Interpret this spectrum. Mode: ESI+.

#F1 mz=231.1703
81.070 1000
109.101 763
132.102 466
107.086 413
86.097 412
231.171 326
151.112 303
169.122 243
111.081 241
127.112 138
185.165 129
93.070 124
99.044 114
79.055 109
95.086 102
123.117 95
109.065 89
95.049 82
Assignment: Ion C11H23N2O3+, likely [M+NH4]+ of C11H19NO3; structure open. Retention 157 s.
Fragment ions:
m/z 231.171 precursor
m/z 185.165 C10H21N2O+ (CH2O2 lost)
m/z 169.122 C10H17O2+ (CH6N2O lost)
m/z 151.112 C10H15O+ (CH8N2O2 lost)
m/z 132.102 C6H14NO2+ (C5H9NO lost)
m/z 127.112 C8H15O+ (C3H8N2O2 lost)
m/z 123.117 C9H15+ (C2H8N2O3 lost)
m/z 111.081 C7H11O+ (C4H12N2O2 lost)
m/z 109.101 C8H13+ (C3H10N2O3 lost)
m/z 109.065 C7H9O+ (C4H14N2O2 lost)
m/z 107.086 C8H11+ (C3H12N2O3 lost)
m/z 99.044 C5H7O2+ (C6H16N2O lost)
m/z 95.086 C7H11+ (C4H12N2O3 lost)
m/z 95.049 C6H7O+ (C5H16N2O2 lost)
m/z 93.070 C7H9+ (C4H14N2O3 lost)
m/z 86.097 C5H12N+ (C6H11NO3 lost)
m/z 81.070 C6H9+ (C5H14N2O3 lost)
m/z 79.055 C6H7+ (C5H16N2O3 lost)

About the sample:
Source given for the study: environmental samples
Mass spectrometer: Q Exactive
Study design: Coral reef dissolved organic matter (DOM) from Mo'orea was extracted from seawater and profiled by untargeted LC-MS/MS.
Method: Q Exactive LC-MS/MS, PPL extract
Setting: coral reef, Mo'orea
Material: seawater DOM (PPL extract)
Study: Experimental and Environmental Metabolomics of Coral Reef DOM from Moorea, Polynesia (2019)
